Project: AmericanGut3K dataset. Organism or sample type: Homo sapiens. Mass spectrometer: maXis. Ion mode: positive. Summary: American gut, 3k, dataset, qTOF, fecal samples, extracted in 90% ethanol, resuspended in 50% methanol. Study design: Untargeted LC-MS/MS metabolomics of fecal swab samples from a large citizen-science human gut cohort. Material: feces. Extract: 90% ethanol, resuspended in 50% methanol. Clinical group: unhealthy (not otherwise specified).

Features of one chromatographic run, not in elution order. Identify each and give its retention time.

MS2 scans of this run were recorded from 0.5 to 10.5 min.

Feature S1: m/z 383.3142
79.0547 (14, C6H7+), 81.0694 (20, C6H9+), 83.0848 (32, C6H11+), 84.0886 (11), 95.0852 (100, C7H11+), 96.0873 (11), 97.1007 (20, C7H13+), 105.0758 (12), 107.0861 (10, C8H11+), 111.1164 (13, C8H15+), 119.0849 (16, C9H11+), 121.0990 (16), 122.0828 (11), 135.1167 (61, C10H15+), 147.1193 (21), 151.1250 (10), 161.1368 (11), 163.1456 (10), 227.1359 (14), 247.2470 (18), 287.2747 (55), 305.2848 (65, C21H37O+), 306.2934 (17), 319.0324 (11), 323.2979 (26), 347.2995 (14), 348.2967 (14), 365.3002 (23)
Call: Ion formula C23H43O4+; adduct and structure open. Estimated probability 0.97. Retention time: 7.2 min.

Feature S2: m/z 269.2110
79.0552 (10), 81.0710 (9), 93.0699 (40, C7H9+), 95.0861 (19, C7H11+), 97.1015 (18, C7H13+), 101.0246 (9), 107.0847 (11, C8H11+), 109.1009 (17, C8H13+), 111.1185 (10), 121.0999 (15, C9H13+), 123.1166 (18, C9H15+), 131.0853 (9, C10H11+), 135.0795 (12, C9H11O+), 135.1196 (14), 137.0959 (10, C9H13O+), 139.0760 (14, C8H11O2+), 151.1521 (10), 153.0885 (14), 159.1160 (10), 167.1079 (20), 189.1625 (10, C14H21+), 191.1831 (8), 215.1784 (25, C16H23+), 216.1852 (12), 233.1888 (23, C16H25O+), 251.2016 (100, C16H27O2+), 252.2018 (14), 269.2126 (33, C16H29O3+ (precursor))
Call: Ion formula C16H29O3+; adduct and structure open. Estimated probability 0.98. Retention time: 4.5 min.

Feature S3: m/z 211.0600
147.0439 (3, C9H7O2+), 151.0391 (4, C8H7O3+), 175.0392 (5, C10H7O3+), 193.0492 (43, C10H9O4+), 194.0536 (4), 211.0599 (100, C10H11O5+ (precursor))
Call: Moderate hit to 2,4-diacetylphloroglucinol, CC(=O)c1c(O)cc(O)c(C(C)=O)c1O; C10H10O5 as [M+H]+. The formula is firmer than the structure. Retention time: 4.4 min.

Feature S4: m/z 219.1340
76.0218 (9), 76.0398 (7, C2H6NO2+), 86.0943 (21), 103.0408 (9, C7H5N+•), 121.1019 (10), 124.0758 (8, C7H10NO+), 125.9854 (8), 132.1013 (77, C6H14NO2+), 133.1121 (7), 136.0792 (10), 138.0403 (7), 148.0647 (6), 158.0843 (11), 164.9934 (6), 171.9167 (9), 172.0722 (6), 173.1290 (90, C8H17N2O2+), 175.0744 (12), 176.1114 (12), 176.9371 (7), 193.0388 (5), 194.9836 (11), 201.1177 (21), 219.1338 (100, C9H19N2O4+ (precursor))
Call: Ion C9H19N2O4+, likely [M+H]+ of C9H18N2O4; structure open. Likely class: Carboxylic acids and derivatives. Estimated probability 0.99. Retention time: 0.8 min.
Possible structures for C9H18N2O4 [M+H]+ (probability): 30% Serylleucine, CC(C)CC(NC(=O)C(N)CO)C(=O)O; 30% CC(C)CC(NC(=O)C(O)CN)C(=O)O; 3% Ser-Ile, CCC(C)C(NC(=O)C(N)CO)C(=O)O; 37% other

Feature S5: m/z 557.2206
109.9399 (6), 117.0640 (8), 124.0757 (5), 145.0961 (5, C6H13N2O2+), 163.1513 (5), 164.0698 (11, C9H10NO2+), 169.1096 (4, C4H14FN4O2+), 182.0812 (5, C9H12NO3+), 207.1216 (6), 216.0628 (5), 217.1179 (5, C10H13N6+), 226.0795 (4), 232.1739 (5), 265.1331 (10), 340.1184 (4), 345.1920 (4), 421.9027 (4), 424.6848 (4), 515.2014 (4, C25H26F3N6O3+), 521.3530 (4), 527.9600 (5), 538.8375 (5), 539.2107 (100, C26H26F3N8O2+), 540.2059 (11), 541.2065 (5), 555.2576 (5), 555.3801 (4), 557.2267 (26, C26H28F3N8O3+ (precursor))
Call: Ion C26H28F3N8O3+; neutral C26H27F3N8O3, RDBE 16; structure open. Retention time: 4.6 min.

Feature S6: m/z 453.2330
80.0542 (23), 87.0441 (15, C4H7O2+), 89.0598 (100, C4H9O2+), 102.0669 (21), 103.0391 (98, C4H7O3+), 103.0762 (17, C5H11O2+), 107.0686 (9), 124.0805 (14), 131.0680 (11), 133.0853 (93), 134.0885 (9), 146.0916 (15), 147.0649 (12, C6H11O4+), 151.0668 (23), 155.0984 (23), 162.0892 (18), 163.0984 (10), 173.0805 (34, C8H13O4+), 177.1126 (44, C8H17O4+), 195.0962 (38), 199.1300 (13), 207.1230 (12, C9H19O5+), 217.1062 (21, C10H17O5+), 221.1415 (20), 229.1553 (10), 235.1128 (11), 239.1196 (17), 451.2168 (13)
Call: Ion formula C20H37O11+; adduct and structure open. Estimated probability 0.90. Retention time: 3.4 min.

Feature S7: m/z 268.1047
117.0540 (6, C5H9O3+), 135.0314 (4), 136.0614 (15, C5H6N5+), 137.0459 (46, C5H5N4O+), 152.0567 (100, C5H6N5O+), 153.0595 (5), 222.0623 (10, C8H8N5O3+), 268.1035 (7, C10H14N5O4+ (precursor))
Call: Ion C10H14N5O4+, likely [M+H]+ of C10H13N5O4; structure open. Likely class: Purine nucleosides. Estimated probability 0.95. Retention time: 0.5 min.
Possible structures for C10H13N5O4 [M+H]+ (probability): 14% 2'-Deoxyguanosine, N=c1nc(O)c2ncn(C3CC(O)C(CO)O3)c2[nH]1; 86% other

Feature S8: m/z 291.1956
183.1177 (4), 203.1068 (9, C13H15O2+), 219.1370 (5, C14H19O2+), 233.1523 (24, C15H21O2+), 249.1841 (100, C16H25O2+), 250.1887 (28), 291.1953 (93, C18H27O3+ (precursor))
Call: Ion formula C18H27O3+; adduct and structure open. Estimated probability 1.00. Retention time: 5.6 min.
Possible structures (probability): 8% COC(=O)CC(O)c1cc(C(C)(C)C)c(O)c(C(C)(C)C)c1 as [M+H-H2O]+; 5% 1-(3,5-ditert-butyl-4-hydroxyphenyl)butane-1,3-dione, CC(=O)CC(=O)c1cc(C(C)(C)C)c(O)c(C(C)(C)C)c1 as [M+H]+; 87% other

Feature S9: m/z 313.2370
91.0529 (5), 93.0699 (7, C7H9+), 95.0489 (5, C6H7O+), 97.0994 (5), 109.1019 (8, C8H13+), 119.0848 (10, C9H11+), 123.1191 (5), 125.0954 (31, C8H13O+), 133.1004 (38), 135.1167 (5, C10H15+), 136.1213 (4), 137.0971 (14), 143.0809 (4), 151.1123 (15, C10H15O+), 161.0949 (5, C11H13O+), 171.1153 (5, C13H15+), 179.1065 (7), 193.1586 (8, C13H21O+), 197.1177 (6, C11H17O3+), 215.1295 (26), 241.1957 (11, C18H25+), 259.2038 (7, C18H27O+), 277.2165 (100, C18H29O2+), 278.2182 (14), 295.2278 (81, C18H31O3+), 296.2270 (14), 297.2310 (4)
Call: Ion formula C18H33O4+; adduct and structure open. Estimated probability 1.00. Retention time: 5.2 min.

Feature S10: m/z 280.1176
161.0609 (3), 179.0684 (2), 203.0695 (4, C12H11O3+), 221.0824 (6), 227.0705 (2, C14H11O3+), 238.1082 (5, C12H16NO4+), 245.0806 (19, C14H13O4+), 246.0841 (2), 251.0900 (2, C13H15O5+), 263.0917 (36, C14H15O5+), 264.0944 (4), 280.1177 (100, C14H18NO5+ (precursor))
Call: Ion formula C14H18NO5+; adduct and structure open. Estimated probability 1.00. Retention time: 3.5 min.

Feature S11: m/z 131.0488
84.9620 (12), 88.9804 (7), 95.0487 (6), 102.9623 (6), 103.0532 (100, C8H7+)
Call: Ion formula C9H7O+; adduct and structure open. Estimated probability 1.00. Retention time: 0.7 min.
Possible structures for C9H8O2 [M+H-H2O]+ (probability): 30% Cinnamic acid, O=C(O)C=Cc1ccccc1; 70% other
